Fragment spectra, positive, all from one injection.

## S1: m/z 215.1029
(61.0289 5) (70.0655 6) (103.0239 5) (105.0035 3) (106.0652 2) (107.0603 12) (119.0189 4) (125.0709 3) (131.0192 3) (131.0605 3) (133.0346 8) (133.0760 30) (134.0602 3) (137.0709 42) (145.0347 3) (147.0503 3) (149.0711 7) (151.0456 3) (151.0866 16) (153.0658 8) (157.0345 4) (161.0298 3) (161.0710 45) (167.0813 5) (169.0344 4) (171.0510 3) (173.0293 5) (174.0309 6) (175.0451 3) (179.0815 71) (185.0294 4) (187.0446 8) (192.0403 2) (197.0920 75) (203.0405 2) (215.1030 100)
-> C9H15N2O4+; most likely C9H14N2O4 as [M+H]+. No structure assigned. tR 0.4 min.
Peaks:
- m/z 61.0289 C2H5O2+
- m/z 70.0655 C4H8N+
- m/z 107.0603 C6H7N2+
- m/z 131.0605 C8H7N2+
- m/z 133.0760 C8H9N2+
- m/z 134.0602 C8H8NO+
- m/z 137.0709 C7H9N2O+
- m/z 149.0711 C8H9N2O+
- m/z 151.0866 C8H11N2O+
- m/z 153.0658 C7H9N2O2+
- m/z 161.0710 C9H9N2O+
- m/z 167.0813 C8H11N2O2+
- m/z 179.0815 C9H11N2O2+
- m/z 197.0920 C9H13N2O3+
- m/z 215.1030 C9H15N2O4+ precursor

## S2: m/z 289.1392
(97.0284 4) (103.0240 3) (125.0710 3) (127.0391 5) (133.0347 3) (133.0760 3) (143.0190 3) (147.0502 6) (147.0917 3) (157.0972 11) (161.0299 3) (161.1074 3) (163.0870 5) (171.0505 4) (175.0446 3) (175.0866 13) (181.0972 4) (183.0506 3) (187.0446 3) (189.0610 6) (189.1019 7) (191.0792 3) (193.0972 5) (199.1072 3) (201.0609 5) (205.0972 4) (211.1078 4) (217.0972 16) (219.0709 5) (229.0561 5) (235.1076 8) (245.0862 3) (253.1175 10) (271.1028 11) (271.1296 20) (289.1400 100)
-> C12H21N2O6+; most likely C12H20N2O6 as [M+H]+. No structure assigned. Likely class: Diazines. tR 0.4 min.
Peaks:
- m/z 97.0284 C5H5O2+
- m/z 125.0710 C6H9N2O+
- m/z 127.0391 C6H7O3+
- m/z 133.0760 C8H9N2+
- m/z 147.0917 C9H11N2+
- m/z 157.0972 C7H13N2O2+
- m/z 161.1074 C10H13N2+
- m/z 163.0870 C9H11N2O+
- m/z 175.0866 C10H11N2O+
- m/z 181.0972 C9H13N2O2+
- m/z 189.1019 C11H13N2O+
- m/z 193.0972 C10H13N2O2+
- m/z 199.1072 C9H15N2O3+
- m/z 205.0972 C11H13N2O2+
- m/z 211.1078 C10H15N2O3+
- m/z 217.0972 C12H13N2O2+
- m/z 235.1076 C12H15N2O3+
- m/z 253.1175 C12H17N2O4+
- m/z 271.1296 C12H19N2O5+
- m/z 289.1400 C12H21N2O6+ precursor

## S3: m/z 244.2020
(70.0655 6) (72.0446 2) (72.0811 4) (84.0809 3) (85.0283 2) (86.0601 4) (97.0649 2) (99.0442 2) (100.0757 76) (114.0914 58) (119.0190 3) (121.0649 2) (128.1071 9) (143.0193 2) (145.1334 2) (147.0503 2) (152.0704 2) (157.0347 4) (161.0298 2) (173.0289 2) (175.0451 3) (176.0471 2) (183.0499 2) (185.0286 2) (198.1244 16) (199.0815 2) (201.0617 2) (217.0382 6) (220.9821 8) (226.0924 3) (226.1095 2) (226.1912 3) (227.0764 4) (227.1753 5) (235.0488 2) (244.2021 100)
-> The ion is C12H26N3O2+. tR 0.4 min.
Peaks:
- m/z 70.0655 C4H8N+
- m/z 72.0811 C4H10N+
- m/z 84.0809 C5H10N+
- m/z 86.0601 C4H8NO+
- m/z 100.0757 C5H10NO+
- m/z 114.0914 C6H12NO+
- m/z 128.1071 C7H14NO+
- m/z 227.1753 C12H23N2O2+
- m/z 244.2021 C12H26N3O2+ precursor

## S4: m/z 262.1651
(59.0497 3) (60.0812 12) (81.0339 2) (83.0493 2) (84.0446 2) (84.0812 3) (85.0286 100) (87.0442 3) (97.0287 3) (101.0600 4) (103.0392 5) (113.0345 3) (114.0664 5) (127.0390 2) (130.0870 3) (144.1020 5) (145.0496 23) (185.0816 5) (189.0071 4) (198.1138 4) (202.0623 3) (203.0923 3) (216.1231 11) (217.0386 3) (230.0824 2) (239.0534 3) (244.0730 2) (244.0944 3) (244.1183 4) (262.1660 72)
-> [M+H]+ of CAR 5:0;O, C12H23NO5 (rule-based lipid annotation). The places of the oxygens and of any double bond are not determined. tR 0.4 min.
Peaks:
- m/z 60.0812 C3H10N+
- m/z 85.0286 C4H5O2+
- m/z 101.0600 C5H9O2+
- m/z 103.0392 C4H7O3+
- m/z 144.1020 C7H14NO2+
- m/z 145.0496 C6H9O4+
- m/z 185.0816 C9H13O4+
- m/z 216.1231 C10H18NO4+
- m/z 262.1660 C12H24NO5+ precursor

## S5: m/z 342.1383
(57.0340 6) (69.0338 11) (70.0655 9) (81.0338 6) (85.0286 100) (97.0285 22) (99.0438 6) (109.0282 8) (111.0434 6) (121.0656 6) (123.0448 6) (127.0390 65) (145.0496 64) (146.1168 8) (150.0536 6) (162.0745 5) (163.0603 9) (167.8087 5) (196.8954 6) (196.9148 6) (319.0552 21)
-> C12H24NO10+; most likely C12H20O10 as [M+NH4]+. No structure assigned. tR 0.4 min.
Peaks:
- m/z 57.0340 C3H5O+
- m/z 69.0338 C4H5O+
- m/z 81.0338 C5H5O+
- m/z 85.0286 C4H5O2+
- m/z 97.0285 C5H5O2+
- m/z 99.0438 C5H7O2+
- m/z 109.0282 C6H5O2+
- m/z 111.0434 C6H7O2+
- m/z 121.0656 C8H9O+
- m/z 123.0448 C7H7O2+
- m/z 127.0390 C6H7O3+
- m/z 145.0496 C6H9O4+
- m/z 163.0603 C6H11O5+
Ranked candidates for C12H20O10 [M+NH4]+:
- bis-fructose 2',1:2,1'-dianhydride, OCC1OC2(COC3(CO2)OC(CO)C(O)C3O)C(O)C1O (0.11)
- OCC1OC(O)C(O)C(O)C1OC1OC2COC(C2O)C1O (0.10)
- OCC1OC2OCC3(OCC(O)C(O)C3O)OC2C(O)C1O (0.10)
- OCC1OC2OC3C(OC(CO)C(O)C3O)OC2C(O)C1O (0.10)
- OCC1OC2OCC3(OC(CO)C(O)C3O)OC2C(O)C1O (0.09)
- none of these (0.50)

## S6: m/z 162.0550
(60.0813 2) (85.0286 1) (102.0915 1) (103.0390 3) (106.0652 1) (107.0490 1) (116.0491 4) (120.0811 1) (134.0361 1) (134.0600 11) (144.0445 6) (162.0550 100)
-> C9H8NO2+; most likely C9H7NO2 as [M+H]+. No structure assigned. tR 0.5 min.
Peaks:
- m/z 85.0286 C4H5O2+
- m/z 106.0652 C7H8N+
- m/z 107.0490 C7H7O+
- m/z 116.0491 C8H6N+
- m/z 134.0600 C8H8NO+
- m/z 144.0445 C9H6NO+
- m/z 162.0550 C9H8NO2+ precursor
Ranked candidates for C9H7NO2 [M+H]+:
- 3-hydroxy-1H-quinolin-2-one, O=c1[nH]c2ccccc2cc1O (0.21)
- quinoline-2,6-diol, Oc1ccc2nc(O)ccc2c1 (0.04)
- 2,8-Quinolinediol, O=c1ccc2cccc(O)c2[nH]1 (0.03)
- none of these (0.72)

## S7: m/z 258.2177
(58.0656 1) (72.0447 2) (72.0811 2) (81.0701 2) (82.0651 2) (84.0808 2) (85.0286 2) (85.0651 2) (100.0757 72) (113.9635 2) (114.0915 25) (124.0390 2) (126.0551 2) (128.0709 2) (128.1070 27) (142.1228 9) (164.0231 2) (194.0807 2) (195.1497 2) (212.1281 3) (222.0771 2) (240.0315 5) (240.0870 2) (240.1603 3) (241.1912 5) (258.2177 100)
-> C13H28N3O2+; most likely C13H27N3O2 as [M+H]+. No structure assigned. tR 0.5 min.
Peaks:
- m/z 100.0757 C5H10NO+
- m/z 114.0915 C6H12NO+
- m/z 128.1070 C7H14NO+
- m/z 142.1228 C8H16NO+
- m/z 241.1912 C13H25N2O2+
- m/z 258.2177 C13H28N3O2+ precursor
Ranked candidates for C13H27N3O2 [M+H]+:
- CCCC(=O)NCCCCNCCCNC(C)=O (in silico) (0.12)
- CCCC(=O)NCCCNCCCCNC(C)=O (in silico) (0.07)
- none of these (0.81)

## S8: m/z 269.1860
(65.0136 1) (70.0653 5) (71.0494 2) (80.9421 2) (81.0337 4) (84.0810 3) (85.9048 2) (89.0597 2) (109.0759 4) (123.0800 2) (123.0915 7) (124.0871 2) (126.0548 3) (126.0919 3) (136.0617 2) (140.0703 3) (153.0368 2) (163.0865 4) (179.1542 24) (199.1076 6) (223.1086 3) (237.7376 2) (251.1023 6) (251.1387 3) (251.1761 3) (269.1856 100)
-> Ion formula probably C14H25N2O3+. tR 0.5 min.
Peaks:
- m/z 65.0136 C3HN2+
- m/z 70.0653 C4H8N+
- m/z 71.0494 C4H7O+
- m/z 81.0337 C5H5O+
- m/z 84.0810 C5H10N+
- m/z 109.0759 C6H9N2+
- m/z 123.0800 C8H11O+
- m/z 123.0915 C7H11N2+
- m/z 126.0548 C6H8NO2+
- m/z 126.0919 C7H12NO+
- m/z 140.0703 C7H10NO2+
- m/z 179.1542 C11H19N2+
- m/z 199.1076 C9H15N2O3+
- m/z 251.1761 C14H23N2O2+
- m/z 269.1856 C14H25N2O3+ precursor

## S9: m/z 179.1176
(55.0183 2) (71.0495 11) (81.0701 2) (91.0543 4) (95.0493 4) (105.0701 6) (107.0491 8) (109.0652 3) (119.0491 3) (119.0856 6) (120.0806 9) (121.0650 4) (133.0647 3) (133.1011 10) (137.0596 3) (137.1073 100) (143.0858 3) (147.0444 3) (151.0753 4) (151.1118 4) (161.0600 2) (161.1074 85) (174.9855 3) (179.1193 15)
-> The ion is C10H15N2O+. tR 1.3 min.
Peaks:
- m/z 71.0495 C4H7O+
- m/z 105.0701 C8H9+
- m/z 107.0491 C7H7O+
- m/z 119.0856 C9H11+
- m/z 120.0806 C8H10N+
- m/z 137.1073 C8H13N2+
- m/z 161.1074 C10H13N2+
- m/z 179.1193 C10H15N2O+ precursor

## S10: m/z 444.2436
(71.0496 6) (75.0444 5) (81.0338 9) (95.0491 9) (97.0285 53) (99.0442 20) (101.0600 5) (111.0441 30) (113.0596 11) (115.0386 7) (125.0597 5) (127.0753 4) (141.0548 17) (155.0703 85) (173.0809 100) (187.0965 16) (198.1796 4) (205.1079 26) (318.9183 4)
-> C18H38NO11+; most likely C18H34O11 as [M+NH4]+. No structure assigned. Likely class: Organooxygen compounds. tR 1.4 min.
Peaks:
- m/z 71.0496 C4H7O+
- m/z 75.0444 C3H7O2+
- m/z 81.0338 C5H5O+
- m/z 95.0491 C6H7O+
- m/z 97.0285 C5H5O2+
- m/z 99.0442 C5H7O2+
- m/z 101.0600 C5H9O2+
- m/z 111.0441 C6H7O2+
- m/z 113.0596 C6H9O2+
- m/z 115.0386 C5H7O3+
- m/z 125.0597 C7H9O2+
- m/z 141.0548 C7H9O3+
- m/z 155.0703 C8H11O3+
- m/z 173.0809 C8H13O4+
- m/z 187.0965 C9H15O4+
- m/z 205.1079 C9H17O5+
Ranked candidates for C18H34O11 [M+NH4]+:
- COCC1OC(OC2C(COC)OC(O)C(OC)C2OC)C(OC)C(OC)C1O (0.27)
- COCC1OC(OC2C(CO)OC(O)C(OC)C2OC)C(OC)C(OC)C1OC (0.06)
- none of these (0.67)

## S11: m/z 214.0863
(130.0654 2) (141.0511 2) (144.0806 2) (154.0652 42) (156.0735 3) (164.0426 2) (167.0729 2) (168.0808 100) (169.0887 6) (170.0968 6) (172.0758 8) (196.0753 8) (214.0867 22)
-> C13H12NO2+; most likely C13H11NO2 as [M+H]+. No structure assigned. tR 1.7 min.
Peaks:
- m/z 154.0652 C11H8N+
- m/z 168.0808 C12H10N+
- m/z 170.0968 C12H12N+
- m/z 172.0758 C11H10NO+
- m/z 196.0753 C13H10NO+
- m/z 214.0867 C13H12NO2+ precursor

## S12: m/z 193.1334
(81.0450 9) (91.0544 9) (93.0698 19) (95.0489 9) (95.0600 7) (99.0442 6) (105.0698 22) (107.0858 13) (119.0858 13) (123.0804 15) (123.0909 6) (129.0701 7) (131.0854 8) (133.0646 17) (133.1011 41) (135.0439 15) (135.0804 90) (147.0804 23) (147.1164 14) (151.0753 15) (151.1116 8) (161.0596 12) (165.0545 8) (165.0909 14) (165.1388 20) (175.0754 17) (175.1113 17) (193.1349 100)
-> The ion is C11H17N2O+. tR 1.9 min.
Peaks:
- m/z 81.0450 C4H5N2+
- m/z 91.0544 C7H7+
- m/z 93.0698 C7H9+
- m/z 95.0489 C6H7O+
- m/z 95.0600 C5H7N2+
- m/z 105.0698 C8H9+
- m/z 107.0858 C8H11+
- m/z 119.0858 C9H11+
- m/z 123.0804 C8H11O+
- m/z 123.0909 C7H11N2+
- m/z 129.0701 C10H9+
- m/z 131.0854 C10H11+
- m/z 133.0646 C9H9O+
- m/z 133.1011 C10H13+
- m/z 135.0804 C9H11O+
- m/z 147.0804 C10H11O+
- m/z 151.1116 C10H15O+
- m/z 165.1388 C10H17N2+
- m/z 193.1349 C11H17N2O+ precursor

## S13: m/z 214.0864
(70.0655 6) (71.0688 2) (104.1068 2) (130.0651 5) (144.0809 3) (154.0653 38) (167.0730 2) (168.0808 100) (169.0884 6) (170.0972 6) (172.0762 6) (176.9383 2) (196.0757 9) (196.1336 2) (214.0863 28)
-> The ion is C13H12NO2+. tR 2.1 min.
Peaks:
- m/z 130.0651 C9H8N+
- m/z 154.0653 C11H8N+
- m/z 168.0808 C12H10N+
- m/z 170.0972 C12H12N+
- m/z 172.0762 C11H10NO+
- m/z 196.0757 C13H10NO+
- m/z 214.0863 C13H12NO2+ precursor

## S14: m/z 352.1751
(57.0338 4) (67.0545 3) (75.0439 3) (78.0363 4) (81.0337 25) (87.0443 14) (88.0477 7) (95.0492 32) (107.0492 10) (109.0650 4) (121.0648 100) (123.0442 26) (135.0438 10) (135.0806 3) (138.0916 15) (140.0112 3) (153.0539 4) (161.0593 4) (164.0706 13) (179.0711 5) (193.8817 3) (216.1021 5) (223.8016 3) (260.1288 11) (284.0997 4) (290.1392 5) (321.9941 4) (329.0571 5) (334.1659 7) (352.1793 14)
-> C18H26NO6+; most likely C18H25NO6 as [M+H]+. No structure assigned. tR 2.2 min.
Peaks:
- m/z 81.0337 C5H5O+
- m/z 87.0443 C4H7O2+
- m/z 95.0492 C6H7O+
- m/z 107.0492 C7H7O+
- m/z 109.0650 C7H9O+
- m/z 121.0648 C8H9O+
- m/z 123.0442 C7H7O2+
- m/z 135.0438 C8H7O2+
- m/z 138.0916 C8H12NO+
- m/z 164.0706 C9H10NO2+
- m/z 179.0711 C10H11O3+
- m/z 216.1021 C13H14NO2+
- m/z 260.1288 C15H18NO3+
- m/z 290.1392 C16H20NO4+
- m/z 334.1659 C18H24NO5+
- m/z 352.1793 C18H26NO6+ precursor
Ranked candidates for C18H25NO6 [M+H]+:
- CC(O)C(O)C(O)C(O)C=CC=CC(=O)NCCc1ccc(O)cc1 (in silico) (0.21)
- none of these (0.79)

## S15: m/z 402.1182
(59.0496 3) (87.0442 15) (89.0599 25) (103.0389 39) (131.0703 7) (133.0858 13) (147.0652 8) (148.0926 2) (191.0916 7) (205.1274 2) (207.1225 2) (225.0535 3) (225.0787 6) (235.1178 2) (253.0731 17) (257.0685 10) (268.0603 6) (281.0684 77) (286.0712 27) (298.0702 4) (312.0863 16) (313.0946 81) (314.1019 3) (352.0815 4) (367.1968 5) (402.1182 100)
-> Ion formula probably C20H20NO8+. tR 2.2 min.
Peaks:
- m/z 87.0442 C4H7O2+
- m/z 89.0599 C4H9O2+
- m/z 103.0389 C4H7O3+
- m/z 131.0703 C6H11O3+
- m/z 133.0858 C6H13O3+
- m/z 147.0652 C6H11O4+
- m/z 253.0731 C15H11NO3+•
- m/z 257.0685 C14H11NO4+•
- m/z 268.0603 C15H10NO4+
- m/z 281.0684 C16H11NO4+•
- m/z 286.0712 C15H12NO5+
- m/z 298.0702 C16H12NO5+
- m/z 312.0863 C17H14NO5+
- m/z 313.0946 C17H15NO5+•
- m/z 314.1019 C17H16NO5+
- m/z 352.0815 C19H14NO6+
- m/z 402.1182 C20H20NO8+ precursor

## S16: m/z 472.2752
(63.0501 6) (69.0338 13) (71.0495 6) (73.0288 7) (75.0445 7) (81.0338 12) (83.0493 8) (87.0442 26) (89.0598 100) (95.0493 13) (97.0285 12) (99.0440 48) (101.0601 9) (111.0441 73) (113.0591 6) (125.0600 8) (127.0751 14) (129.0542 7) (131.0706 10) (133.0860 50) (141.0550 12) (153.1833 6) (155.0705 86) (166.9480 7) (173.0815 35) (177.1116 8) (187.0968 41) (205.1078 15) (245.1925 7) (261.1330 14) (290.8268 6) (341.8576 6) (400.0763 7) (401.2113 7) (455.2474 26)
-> C20H42NO11+; most likely C20H38O11 as [M+NH4]+. No structure assigned. tR 2.4 min.
Peaks:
- m/z 69.0338 C4H5O+
- m/z 71.0495 C4H7O+
- m/z 73.0288 C3H5O2+
- m/z 75.0445 C3H7O2+
- m/z 81.0338 C5H5O+
- m/z 83.0493 C5H7O+
- m/z 87.0442 C4H7O2+
- m/z 89.0598 C4H9O2+
- m/z 95.0493 C6H7O+
- m/z 97.0285 C5H5O2+
- m/z 99.0440 C5H7O2+
- m/z 101.0601 C5H9O2+
- m/z 111.0441 C6H7O2+
- m/z 113.0591 C6H9O2+
- m/z 125.0600 C7H9O2+
- m/z 127.0751 C7H11O2+
- m/z 129.0542 C6H9O3+
- m/z 131.0706 C6H11O3+
- m/z 133.0860 C6H13O3+
- m/z 141.0550 C7H9O3+
- m/z 155.0705 C8H11O3+
- m/z 173.0815 C8H13O4+
- m/z 177.1116 C8H17O4+
- m/z 187.0968 C9H15O4+
- m/z 205.1078 C9H17O5+
- m/z 455.2474 C20H39O11+

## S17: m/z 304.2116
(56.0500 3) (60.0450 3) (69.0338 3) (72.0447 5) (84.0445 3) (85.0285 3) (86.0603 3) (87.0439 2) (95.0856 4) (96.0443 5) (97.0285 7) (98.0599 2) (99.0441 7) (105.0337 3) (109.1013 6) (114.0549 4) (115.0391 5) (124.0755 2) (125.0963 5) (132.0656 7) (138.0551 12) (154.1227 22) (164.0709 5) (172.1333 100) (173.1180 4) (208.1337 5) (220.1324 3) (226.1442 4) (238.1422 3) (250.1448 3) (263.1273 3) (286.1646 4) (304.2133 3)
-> The ion is C15H30NO5+. tR 2.6 min.
Peaks:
- m/z 72.0447 C3H6NO+
- m/z 96.0443 C5H6NO+
- m/z 97.0285 C5H5O2+
- m/z 99.0441 C5H7O2+
- m/z 109.1013 C8H13+
- m/z 114.0549 C5H8NO2+
- m/z 115.0391 C5H7O3+
- m/z 125.0963 C8H13O+
- m/z 132.0656 C5H10NO3+
- m/z 138.0551 C7H8NO2+
- m/z 154.1227 C9H16NO+
- m/z 164.0709 C9H10NO2+
- m/z 172.1333 C9H18NO2+
- m/z 208.1337 C12H18NO2+
- m/z 226.1442 C12H20NO3+
- m/z 304.2133 C15H30NO5+ precursor

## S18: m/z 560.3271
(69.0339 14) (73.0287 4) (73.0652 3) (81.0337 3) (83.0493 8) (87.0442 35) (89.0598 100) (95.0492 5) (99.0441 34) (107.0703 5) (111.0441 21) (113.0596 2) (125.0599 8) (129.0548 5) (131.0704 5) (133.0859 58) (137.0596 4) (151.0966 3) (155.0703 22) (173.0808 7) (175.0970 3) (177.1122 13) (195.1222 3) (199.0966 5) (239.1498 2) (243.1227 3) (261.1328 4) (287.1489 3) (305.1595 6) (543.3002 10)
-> C24H50NO13+; most likely C24H46O13 as [M+NH4]+. No structure assigned. tR 2.6 min.
Peaks:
- m/z 69.0339 C4H5O+
- m/z 73.0287 C3H5O2+
- m/z 83.0493 C5H7O+
- m/z 87.0442 C4H7O2+
- m/z 89.0598 C4H9O2+
- m/z 95.0492 C6H7O+
- m/z 99.0441 C5H7O2+
- m/z 107.0703 C4H11O3+
- m/z 111.0441 C6H7O2+
- m/z 125.0599 C7H9O2+
- m/z 129.0548 C6H9O3+
- m/z 131.0704 C6H11O3+
- m/z 133.0859 C6H13O3+
- m/z 155.0703 C8H11O3+
- m/z 173.0808 C8H13O4+
- m/z 177.1122 C8H17O4+
- m/z 199.0966 C10H15O4+
- m/z 261.1328 C12H21O6+
- m/z 305.1595 C14H25O7+
- m/z 543.3002 C24H47O13+

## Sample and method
Source: Homo sapiens
Instrument: Q Exactive
Time: day 20
Treatment: bacteriophage therapy with antibiotics
Method: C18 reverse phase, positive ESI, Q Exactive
Extract: ethanol-water (9:1)
Material: feces swab
Clinical group: Staphylococcus aureus device infection
Data set: Bacteriophage
Tags: Bacteriophage, Bacteria, Infection, Swabs, Human, metabolomics
